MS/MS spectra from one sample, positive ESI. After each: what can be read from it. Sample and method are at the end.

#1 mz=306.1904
strong (>30%): 210.1478 [C12H20NO2+] 228.1592 [C12H22NO3+] 246.1696 [C12H24NO4+] 306.1901 [C14H28NO6+ (precursor)]
medium (5-30%): 62.0605 [C2H8NO+] 70.0652 [C4H8N+] 72.0445 [C3H6NO+] 132.0652 [C5H10NO3+] 251.1126 252.1595 [C14H22NO3+] 270.1692 [C14H24NO4+] 288.1792 [C14H26NO5+]
weak (<5%): 84.0809 [C5H10N+] 173.9348
Interpretation: Likely formula C14H27NO6 ([M+H]+, ion C14H28NO6+). Confidence 0.99. Observed at 2.3 min.

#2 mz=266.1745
strong (>30%): 266.1743 [C15H24NO3+ (precursor)]
medium (5-30%): 166.1224 [C10H16NO+] 204.1388 [C13H18NO+]
weak (<5%): 55.0545 [C4H7+] 84.0805 [C5H10N+] 88.9516 101.0599 [C5H9O2+] 122.0712 176.1432 [C12H18N+] 248.0229
Interpretation: The ion is C15H24NO3+. Confidence 0.99. Observed at 2.3 min.

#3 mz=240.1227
strong (>30%): 194.1169 [C11H16NO2+] 240.1225 [C12H18NO4+ (precursor)]
medium (5-30%): 126.0547 [C6H8NO2+] 138.0547 [C7H8NO2+]
weak (<5%): 50.9761 54.0452 67.0150 138.9736
Interpretation: Likely formula C12H17NO4 ([M+H]+, ion C12H18NO4+). Confidence 0.97. Observed at 2.4 min.
Candidates for C12H17NO4 [M+H]+, with the chance of each: 0.14 Cc1c(O)c(=O)ccn1C(CC(C)C)C(=O)O | 0.10 Cc1cc(O)cc(=O)n1C(CC(C)C)C(=O)O | 0.04 CCC(C)C(C(=O)O)n1ccc(=O)c(O)c1C | 0.72 something else

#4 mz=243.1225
strong (>30%): 133.1011 [C10H13+] 161.0957 [C11H13O+] 243.1222 [C12H19O5+ (precursor)]
medium (5-30%): 67.0546 [C5H7+] 81.0699 [C6H9+] 91.0543 [C7H7+] 95.0491 [C6H7O+] 107.0495 [C7H7O+] 119.0856 [C9H11+] 143.0854 [C11H11+] 151.1120 [C10H15O+] 179.1069 [C11H15O2+] 186.1496 189.0914 [C12H13O2+]
Interpretation: Level 4: C12H18O5 | [M+H]+. Observed at 2.4 min.

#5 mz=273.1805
strong (>30%): 273.1802 [C13H25N2O4+ (precursor)]
medium (5-30%): 202.0609 210.1483 [C12H20NO2+] 219.1490 [C13H19N2O+] 237.1599 [C13H21N2O2+] 246.0509 255.1693 [C13H23N2O3+]
weak (<5%): 81.0335 [C5H5O+] 150.1277 [C10H16N+] 184.1334 [C10H18NO2+] 192.1380 [C12H18NO+] 193.1210 [C12H17O2+] 211.1316 [C12H19O3+] 255.1118
Interpretation: Likely formula C13H24N2O4 ([M+H]+, ion C13H25N2O4+). Confidence 0.87. Observed at 2.4 min.

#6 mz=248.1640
strong (>30%): 148.1117 [C10H14N+] 248.1644 [C15H22NO2+ (precursor)]
medium (5-30%): 101.0595 [C5H9O2+]
weak (<5%): 55.0545 [C4H7+] 106.9263 113.0351 130.0651 [C9H8N+] 147.0912
Interpretation: The ion is C15H22NO2+. Confidence 1.00. Observed at 2.4 min.

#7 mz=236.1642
strong (>30%): 136.1118 [C9H14N+] 236.1639 [C14H22NO2+ (precursor)]
medium (5-30%): 55.0548 [C4H7+] 101.0593 [C5H9O2+]
weak (<5%): 83.0489 [C5H7O+] 84.0806 105.0696 177.0901 214.0225
Interpretation: The ion is C14H22NO2+. Confidence 1.00. Observed at 2.5 min.

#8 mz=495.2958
strong (>30%): 495.2955 [C28H39N4O4+ (precursor)]
medium (5-30%): 84.0807 [C5H10N+] 98.0961 [C6H12N+] 100.0755 [C5H10NO+] 112.1118 [C7H14N+] 129.1385 [C7H17N2+] 155.1176 [C8H15N2O+] 225.0906 [C15H13O2+] 253.0849 [C16H13O3+] 271.0956 [C16H15O4+] 421.2117 [C25H29N2O4+] 452.2526 [C26H34N3O4+] 466.2689 [C27H36N3O4+] 478.2677 [C28H36N3O4+]
Interpretation: Likely formula C28H38N4O4 ([M+H]+, ion C28H39N4O4+). Confidence 0.99. Observed at 2.5 min.
Candidates for C28H38N4O4 [M+H]+, with the chance of each: 0.18 O=C1CC2NCCCNCCCCN(CCCN1)C(=O)CCc1ccc(O)c(c1)Oc1ccc2cc1 (in silico) | 0.82 something else

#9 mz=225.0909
strong (>30%): 131.0488 [C9H7O+] 225.0908 [C15H13O2+ (precursor)]
medium (5-30%): 103.0544 [C8H7+] 179.0842 [C14H11+] 182.0721 [C13H10O+•] 210.0663 [C14H10O2+•]
weak (<5%): 54.0646
Interpretation: The ion is C15H13O2+. Confidence 1.00. Observed at 2.5 min.

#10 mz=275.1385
strong (>30%): 84.0809 [C5H10N+] 112.0754 [C6H10NO+] 130.0864 [C6H12NO2+] 140.0704 [C7H10NO2+] 257.1276 [C15H17N2O2+]
medium (5-30%): 101.0595 [C5H9O2+] 275.1403 [C15H19N2O3+ (precursor)]
Interpretation: Likely formula C15H18N2O3 ([M+H]+, ion C15H19N2O3+). Confidence 0.96. Observed at 2.5 min.
Candidates for C15H18N2O3 [M+H]+, with the chance of each: 0.10 O=C(O)CCCCNCC(=O)c1c[nH]c2ccccc12 (in silico) | 0.90 something else

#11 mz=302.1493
strong (>30%): 142.1228 [C8H16NO+] 159.0916 [C10H11N2+] 285.1225 [C16H17N2O3+]
medium (5-30%): 70.0654 [C4H8N+] 84.0809 [C5H10N+] 114.0550 [C5H8NO2+] 116.0705 [C5H10NO2+] 130.0648 [C9H8N+] 132.0807 [C9H10N+] 142.0863 [C7H12NO2+] 144.0807 [C10H10N+] 170.0597 [C11H8NO+] 255.1766 287.7617
Interpretation: [M+H]+ of C16H19N3O3: trp-pro, NC(Cc1c[nH]c2ccccc12)C(=O)N1CCCC1C(=O)O, or an isomer much like it. Likely class: Carboxylic acids and derivatives. Confidence 0.91. Observed at 2.5 min.
Candidates for C16H19N3O3 [M+H]+, with the chance of each: 0.91 trp-pro, NC(Cc1c[nH]c2ccccc12)C(=O)N1CCCC1C(=O)O | 0.09 something else

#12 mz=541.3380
strong (>30%): 191.0698 [C11H11O3+] 541.3373 [C30H45N4O5+ (precursor)]
medium (5-30%): 112.1118 [C7H14N+] 129.1383 [C7H17N2+] 151.0755 [C9H11O2+] 248.1270 [C14H18NO3+] 319.2014 [C18H27N2O3+] 362.2439 [C20H32N3O3+] 377.2546 [C20H33N4O3+]
weak (<5%): 84.0809 [C5H10N+] 155.1179 [C8H15N2O+] 247.1445 277.1932 303.1715
Interpretation: Likely formula C30H44N4O5 ([M+H]+, ion C30H45N4O5+). Confidence 0.90. Observed at 2.6 min.

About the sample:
Species: Mus musculus
Instrument: Q Exactive
Study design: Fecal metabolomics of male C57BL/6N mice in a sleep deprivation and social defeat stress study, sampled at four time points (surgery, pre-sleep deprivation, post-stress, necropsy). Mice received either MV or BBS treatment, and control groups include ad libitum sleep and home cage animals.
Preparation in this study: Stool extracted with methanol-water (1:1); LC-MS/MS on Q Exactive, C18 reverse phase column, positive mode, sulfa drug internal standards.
Run details: material: stool; sleep: sleep deprivation; strain: C57BL/6N; latitude and longitude as deposited: 42.06 N, 87.67 W; treatment: BBS (control); time: surgery; method: C18 reverse phase, positive mode, Q Exactive; extract: methanol-water (1:1)
Study: ONR Primary - Stool
Tags: sleep, GNPS, ONR, Stool, Metabolomics
MassIVE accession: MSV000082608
